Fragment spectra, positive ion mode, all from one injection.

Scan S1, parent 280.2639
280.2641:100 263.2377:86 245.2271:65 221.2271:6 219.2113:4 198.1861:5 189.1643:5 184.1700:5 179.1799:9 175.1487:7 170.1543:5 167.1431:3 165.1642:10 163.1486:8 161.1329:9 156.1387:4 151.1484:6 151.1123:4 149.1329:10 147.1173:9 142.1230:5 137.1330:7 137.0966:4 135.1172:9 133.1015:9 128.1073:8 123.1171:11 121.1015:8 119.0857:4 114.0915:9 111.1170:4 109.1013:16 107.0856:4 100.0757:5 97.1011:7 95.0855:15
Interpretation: The ion is C18H34NO+. tR 5.5 min.
Peak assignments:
- 95.0855: C7H11+
- 97.1011: C7H13+
- 100.0757: C5H10NO+
- 107.0856: C8H11+
- 109.1013: C8H13+
- 111.1170: C8H15+
- 114.0915: C6H12NO+
- 119.0857: C9H11+
- 121.1015: C9H13+
- 123.1171: C9H15+
- 128.1073: C7H14NO+
- 133.1015: C10H13+
- 135.1172: C10H15+
- 137.0966: C9H13O+
- 137.1330: C10H17+
- 142.1230: C8H16NO+
- 147.1173: C11H15+
- 149.1329: C11H17+
- 151.1123: C10H15O+
- 151.1484: C11H19+
- 156.1387: C9H18NO+
- 163.1486: C12H19+
- 165.1642: C12H21+
- 170.1543: C10H20NO+
- 179.1799: C13H23+
- 184.1700: C11H22NO+ (loss of C7H12)
- 198.1861: C12H24NO+ (loss of C6H10)
- 219.2113: C16H27+ (loss of C2H7NO)
- 221.2271: C16H29+ (loss of C2H5NO)
- 245.2271: C18H29+ (loss of H2O + NH3)
- 263.2377: C18H31O+ (loss of NH3)
- 280.2641: precursor

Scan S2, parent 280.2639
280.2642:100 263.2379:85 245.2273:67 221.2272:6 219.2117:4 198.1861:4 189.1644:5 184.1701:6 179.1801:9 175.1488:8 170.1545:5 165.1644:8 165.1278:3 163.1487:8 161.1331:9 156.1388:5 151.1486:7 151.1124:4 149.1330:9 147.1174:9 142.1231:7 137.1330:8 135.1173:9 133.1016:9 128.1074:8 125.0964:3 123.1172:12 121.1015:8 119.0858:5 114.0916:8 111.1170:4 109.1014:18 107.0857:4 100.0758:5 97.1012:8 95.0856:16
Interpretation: The ion is C18H34NO+. tR 5.4 min.
Peak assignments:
- 95.0856: C7H11+
- 97.1012: C7H13+
- 100.0758: C5H10NO+
- 107.0857: C8H11+
- 109.1014: C8H13+
- 111.1170: C8H15+
- 114.0916: C6H12NO+
- 119.0858: C9H11+
- 121.1015: C9H13+
- 123.1172: C9H15+
- 128.1074: C7H14NO+
- 133.1016: C10H13+
- 135.1173: C10H15+
- 137.1330: C10H17+
- 142.1231: C8H16NO+
- 147.1174: C11H15+
- 149.1330: C11H17+
- 151.1124: C10H15O+
- 151.1486: C11H19+
- 156.1388: C9H18NO+
- 163.1487: C12H19+
- 165.1644: C12H21+
- 170.1545: C10H20NO+
- 179.1801: C13H23+
- 184.1701: C11H22NO+ (loss of C7H12)
- 198.1861: C12H24NO+ (loss of C6H10)
- 219.2117: C16H27+ (loss of C2H7NO)
- 221.2272: C16H29+ (loss of C2H5NO)
- 245.2273: C18H29+ (loss of H2O + NH3)
- 263.2379: C18H31O+ (loss of NH3)
- 280.2642: precursor

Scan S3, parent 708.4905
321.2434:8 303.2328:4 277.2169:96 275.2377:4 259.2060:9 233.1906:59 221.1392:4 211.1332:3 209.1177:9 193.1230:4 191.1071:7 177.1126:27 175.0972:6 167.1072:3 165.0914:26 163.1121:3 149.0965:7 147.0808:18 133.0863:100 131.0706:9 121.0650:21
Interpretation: C36H70NO12+; most likely C36H66O12 as [M+NH4]+. No structure assigned. tR 5.6 min.
Structure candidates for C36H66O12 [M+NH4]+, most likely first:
- Octoxynol-11, CC(C)(C)CC(C)(C)c1ccc(OCCOCCOCCOCCOCCOCCOCCOCCOCCOCCOCCO)cc1: 44%
- CCCCCCCCc1ccc(OCCOCCOCCOCCOCCOCCOCCOCCOCCOCCOCCO)cc1: 20%
- none of these: 36%
Peak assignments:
- 121.0650: C8H9O+
- 131.0706: C6H11O3+
- 133.0863: C6H13O3+
- 147.0808: C10H11O+
- 149.0965: C10H13O+
- 165.0914: C10H13O2+
- 175.0972: C8H15O4+
- 177.1126: C8H17O4+
- 191.1071: C12H15O2+
- 209.1177: C12H17O3+
- 221.1392: C10H21O5+
- 233.1906: C16H25O+
- 259.2060: C18H27O+
- 277.2169: C18H29O2+
- 321.2434: C20H33O3+

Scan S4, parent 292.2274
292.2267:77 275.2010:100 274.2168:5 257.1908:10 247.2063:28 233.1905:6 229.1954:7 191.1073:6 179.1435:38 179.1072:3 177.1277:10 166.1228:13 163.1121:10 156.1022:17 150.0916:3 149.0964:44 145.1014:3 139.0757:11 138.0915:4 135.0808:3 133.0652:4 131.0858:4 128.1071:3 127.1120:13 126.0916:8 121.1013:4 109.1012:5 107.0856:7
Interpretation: The ion is C18H30NO2+. tR 5.0 min.
Peak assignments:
- 107.0856: C8H11+
- 109.1012: C8H13+
- 126.0916: C7H12NO+
- 127.1120: C8H15O+
- 131.0858: C10H11+
- 133.0652: C9H9O+
- 138.0915: C8H12NO+
- 139.0757: C8H11O2+
- 149.0964: C10H13O+
- 156.1022: C8H14NO2+
- 163.1121: C11H15O+
- 166.1228: C10H16NO+
- 177.1277: C12H17O+
- 179.1435: C12H19O+
- 191.1073: C12H15O2+
- 229.1954: C17H25+ (loss of CH5NO2)
- 233.1905: C16H25O+ (loss of C2H5NO)
- 247.2063: C17H27O+ (loss of CH3NO)
- 257.1908: C18H25O+ (loss of H2O + NH3)
- 274.2168: C18H28NO+ (loss of H2O)
- 275.2010: C18H27O2+ (loss of NH3)
- 292.2267: precursor

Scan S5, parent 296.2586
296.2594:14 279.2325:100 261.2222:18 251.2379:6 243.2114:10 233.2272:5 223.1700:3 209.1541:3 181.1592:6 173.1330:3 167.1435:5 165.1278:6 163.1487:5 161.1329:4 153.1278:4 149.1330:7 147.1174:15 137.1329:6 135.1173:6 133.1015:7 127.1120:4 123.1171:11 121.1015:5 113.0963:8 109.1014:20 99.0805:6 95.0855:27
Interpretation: The ion is C18H34NO2+. tR 5.5 min.
Peak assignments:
- 95.0855: C7H11+
- 99.0805: C6H11O+
- 109.1014: C8H13+
- 113.0963: C7H13O+
- 121.1015: C9H13+
- 123.1171: C9H15+
- 133.1015: C10H13+
- 135.1173: C10H15+
- 137.1329: C10H17+
- 147.1174: C11H15+
- 149.1330: C11H17+
- 161.1329: C12H17+
- 163.1487: C12H19+
- 165.1278: C11H17O+
- 167.1435: C11H19O+
- 181.1592: C12H21O+
- 233.2272: C17H29+ (loss of CH5NO2)
- 243.2114: C18H27+ (loss of 2 H2O + NH3)
- 251.2379: C17H31O+ (loss of CH3NO)
- 261.2222: C18H29O+ (loss of H2O + NH3)
- 279.2325: C18H31O2+ (loss of NH3)
- 296.2594: precursor

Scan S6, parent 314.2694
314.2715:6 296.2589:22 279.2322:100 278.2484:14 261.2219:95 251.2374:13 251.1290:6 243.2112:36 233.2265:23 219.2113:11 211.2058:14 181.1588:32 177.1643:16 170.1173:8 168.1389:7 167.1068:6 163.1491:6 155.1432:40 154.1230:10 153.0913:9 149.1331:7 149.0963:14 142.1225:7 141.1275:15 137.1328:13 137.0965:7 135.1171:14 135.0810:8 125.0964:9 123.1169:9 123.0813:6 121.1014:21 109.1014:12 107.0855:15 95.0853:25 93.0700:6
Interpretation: The ion is C18H36NO3+. tR 5.1 min.
Peak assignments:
- 93.0700: C7H9+
- 95.0853: C7H11+
- 107.0855: C8H11+
- 109.1014: C8H13+
- 121.1014: C9H13+
- 123.0813: C8H11O+
- 123.1169: C9H15+
- 125.0964: C8H13O+
- 135.0810: C9H11O+
- 135.1171: C10H15+
- 137.0965: C9H13O+
- 137.1328: C10H17+
- 141.1275: C9H17O+
- 149.0963: C10H13O+
- 149.1331: C11H17+
- 153.0913: C9H13O2+
- 154.1230: C9H16NO+
- 155.1432: C10H19O+
- 163.1491: C12H19+
- 167.1068: C10H15O2+
- 168.1389: C10H18NO+
- 170.1173: C9H16NO2+
- 181.1588: C12H21O+
- 211.2058: C14H27O+
- 219.2113: C16H27+ (loss of C2H9NO3)
- 233.2265: C17H29+ (loss of CH7NO3)
- 243.2112: C18H27+ (loss of H9NO3)
- 251.2374: C17H31O+ (loss of CH5NO2)
- 261.2219: C18H29O+ (loss of 2 H2O + NH3)
- 278.2484: C18H32NO+ (loss of 2 H2O)
- 279.2322: C18H31O2+ (loss of H2O + NH3)
- 296.2589: C18H34NO2+ (loss of H2O)
- 314.2715: precursor

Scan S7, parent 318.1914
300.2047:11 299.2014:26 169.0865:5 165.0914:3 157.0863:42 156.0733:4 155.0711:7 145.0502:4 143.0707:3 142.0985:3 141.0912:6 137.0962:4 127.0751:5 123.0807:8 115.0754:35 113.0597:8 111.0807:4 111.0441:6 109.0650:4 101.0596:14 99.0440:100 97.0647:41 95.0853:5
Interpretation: C15H28NO6+; most likely C15H24O6 as [M+NH4]+. No structure assigned. tR 5.0 min.
Peak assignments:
- 95.0853: C7H11+
- 97.0647: C6H9O+
- 99.0440: C5H7O2+
- 101.0596: C5H9O2+
- 111.0441: C6H7O2+
- 113.0597: C6H9O2+
- 115.0754: C6H11O2+
- 123.0807: C8H11O+
- 127.0751: C7H11O2+
- 137.0962: C9H13O+
- 141.0912: C8H13O2+
- 145.0502: C6H9O4+
- 155.0711: C8H11O3+
- 157.0863: C8H13O3+
- 169.0865: C9H13O3+

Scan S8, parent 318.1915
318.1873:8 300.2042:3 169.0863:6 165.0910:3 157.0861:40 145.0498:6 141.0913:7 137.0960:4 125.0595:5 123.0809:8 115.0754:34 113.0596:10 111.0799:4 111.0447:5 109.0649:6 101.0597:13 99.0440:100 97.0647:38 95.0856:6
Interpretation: C15H28NO6+; most likely C15H24O6 as [M+NH4]+. No structure assigned. tR 4.8 min.
Peak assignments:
- 95.0856: C7H11+
- 97.0647: C6H9O+
- 99.0440: C5H7O2+
- 101.0597: C5H9O2+
- 109.0649: C7H9O+
- 111.0447: C6H7O2+
- 113.0596: C6H9O2+
- 115.0754: C6H11O2+
- 123.0809: C8H11O+
- 125.0595: C7H9O2+
- 141.0913: C8H13O2+
- 145.0498: C6H9O4+
- 157.0861: C8H13O3+
- 169.0863: C9H13O3+

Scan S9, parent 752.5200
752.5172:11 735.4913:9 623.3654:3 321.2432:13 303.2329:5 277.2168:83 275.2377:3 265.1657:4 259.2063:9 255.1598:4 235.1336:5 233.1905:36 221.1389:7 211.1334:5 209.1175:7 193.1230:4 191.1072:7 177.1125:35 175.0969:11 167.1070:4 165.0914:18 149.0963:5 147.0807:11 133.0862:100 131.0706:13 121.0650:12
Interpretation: C38H74NO13+; most likely C38H70O13 as [M+NH4]+. No structure assigned. tR 5.6 min.
Structure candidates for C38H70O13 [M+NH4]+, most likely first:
- CC(C)(C)CC(C)(C)c1ccc(OCCOCCOCCOCCOCCOCCOCCOCCOCCOCCOCCOCCO)cc1: 48%
- CCCCCCCCc1ccc(OCCOCCOCCOCCOCCOCCOCCOCCOCCOCCOCCOCCO)cc1: 12%
- none of these: 40%
Peak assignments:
- 121.0650: C8H9O+
- 131.0706: C6H11O3+
- 133.0862: C6H13O3+
- 147.0807: C10H11O+
- 149.0963: C10H13O+
- 165.0914: C10H13O2+
- 175.0969: C8H15O4+
- 177.1125: C8H17O4+
- 191.1072: C12H15O2+
- 193.1230: C12H17O2+
- 209.1175: C12H17O3+
- 211.1334: C12H19O3+
- 221.1389: C10H21O5+
- 233.1905: C16H25O+
- 235.1336: C14H19O3+
- 259.2063: C18H27O+
- 277.2168: C18H29O2+
- 303.2329: C20H31O2+
- 321.2432: C20H33O3+
- 735.4913: C38H71O13+ (loss of NH3)
- 752.5172: precursor

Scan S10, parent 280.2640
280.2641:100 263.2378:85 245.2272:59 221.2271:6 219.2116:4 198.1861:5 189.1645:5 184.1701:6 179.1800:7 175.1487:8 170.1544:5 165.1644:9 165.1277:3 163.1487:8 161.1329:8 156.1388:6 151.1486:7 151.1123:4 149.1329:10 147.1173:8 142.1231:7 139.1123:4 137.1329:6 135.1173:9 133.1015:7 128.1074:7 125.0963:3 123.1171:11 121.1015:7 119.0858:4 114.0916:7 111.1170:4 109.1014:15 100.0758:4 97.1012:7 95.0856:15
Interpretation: The ion is C18H34NO+. tR 5.3 min.
Peak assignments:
- 95.0856: C7H11+
- 97.1012: C7H13+
- 100.0758: C5H10NO+
- 109.1014: C8H13+
- 111.1170: C8H15+
- 114.0916: C6H12NO+
- 119.0858: C9H11+
- 121.1015: C9H13+
- 123.1171: C9H15+
- 128.1074: C7H14NO+
- 133.1015: C10H13+
- 135.1173: C10H15+
- 137.1329: C10H17+
- 139.1123: C9H15O+
- 142.1231: C8H16NO+
- 147.1173: C11H15+
- 149.1329: C11H17+
- 151.1123: C10H15O+
- 151.1486: C11H19+
- 156.1388: C9H18NO+
- 163.1487: C12H19+
- 165.1644: C12H21+
- 170.1544: C10H20NO+
- 179.1800: C13H23+
- 184.1701: C11H22NO+ (loss of C7H12)
- 198.1861: C12H24NO+ (loss of C6H10)
- 219.2116: C16H27+ (loss of C2H7NO)
- 221.2271: C16H29+ (loss of C2H5NO)
- 245.2272: C18H29+ (loss of H2O + NH3)
- 263.2378: C18H31O+ (loss of NH3)
- 280.2641: precursor

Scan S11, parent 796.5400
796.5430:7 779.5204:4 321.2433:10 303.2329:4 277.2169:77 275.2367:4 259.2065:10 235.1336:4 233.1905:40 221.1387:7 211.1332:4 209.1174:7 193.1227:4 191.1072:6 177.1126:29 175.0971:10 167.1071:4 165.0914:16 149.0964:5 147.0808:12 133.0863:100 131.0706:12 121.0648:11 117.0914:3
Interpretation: C40H78NO14+; most likely C40H74O14 as [M+NH4]+. No structure assigned. tR 5.6 min.
Structure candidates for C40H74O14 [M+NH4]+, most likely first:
- Triton X-100.13, CC(C)(C)CC(C)(C)c1ccc(OCCOCCOCCOCCOCCOCCOCCOCCOCCOCCOCCOCCOCCO)cc1: 46%
- CCCCCCCCc1ccc(OCCOCCOCCOCCOCCOCCOCCOCCOCCOCCOCCOCCOCCO)cc1: 13%
- none of these: 41%
Peak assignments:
- 121.0648: C8H9O+
- 131.0706: C6H11O3+
- 133.0863: C6H13O3+
- 147.0808: C10H11O+
- 149.0964: C10H13O+
- 165.0914: C10H13O2+
- 167.1071: C10H15O2+
- 175.0971: C8H15O4+
- 177.1126: C8H17O4+
- 191.1072: C12H15O2+
- 209.1174: C12H17O3+
- 221.1387: C10H21O5+
- 233.1905: C16H25O+
- 259.2065: C18H27O+
- 277.2169: C18H29O2+
- 303.2329: C20H31O2+
- 321.2433: C20H33O3+
- 796.5430: precursor

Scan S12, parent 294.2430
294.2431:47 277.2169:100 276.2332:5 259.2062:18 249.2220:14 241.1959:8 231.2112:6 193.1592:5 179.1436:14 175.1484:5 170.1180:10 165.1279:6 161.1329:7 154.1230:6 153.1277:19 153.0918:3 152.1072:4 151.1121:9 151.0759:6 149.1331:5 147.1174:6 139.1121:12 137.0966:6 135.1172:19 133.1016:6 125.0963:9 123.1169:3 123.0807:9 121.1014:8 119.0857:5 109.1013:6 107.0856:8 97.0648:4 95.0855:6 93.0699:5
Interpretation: The ion is C18H32NO2+. tR 5.2 min.
Peak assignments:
- 93.0699: C7H9+
- 95.0855: C7H11+
- 107.0856: C8H11+
- 109.1013: C8H13+
- 119.0857: C9H11+
- 121.1014: C9H13+
- 123.0807: C8H11O+
- 125.0963: C8H13O+
- 133.1016: C10H13+
- 135.1172: C10H15+
- 137.0966: C9H13O+
- 139.1121: C9H15O+
- 147.1174: C11H15+
- 149.1331: C11H17+
- 151.0759: C9H11O2+
- 151.1121: C10H15O+
- 152.1072: C9H14NO+
- 153.1277: C10H17O+
- 154.1230: C9H16NO+
- 161.1329: C12H17+
- 165.1279: C11H17O+
- 170.1180: C9H16NO2+
- 175.1484: C13H19+
- 179.1436: C12H19O+
- 193.1592: C13H21O+
- 231.2112: C17H27+ (loss of CH5NO2)
- 241.1959: C18H25+ (loss of 2 H2O + NH3)
- 249.2220: C17H29O+ (loss of CH3NO)
- 259.2062: C18H27O+ (loss of H2O + NH3)
- 276.2332: C18H30NO+ (loss of H2O)
- 277.2169: C18H29O2+ (loss of NH3)
- 294.2431: precursor

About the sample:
Sample origin: Homo sapiens
Mass spectrometer: LTQ Velos ETD
This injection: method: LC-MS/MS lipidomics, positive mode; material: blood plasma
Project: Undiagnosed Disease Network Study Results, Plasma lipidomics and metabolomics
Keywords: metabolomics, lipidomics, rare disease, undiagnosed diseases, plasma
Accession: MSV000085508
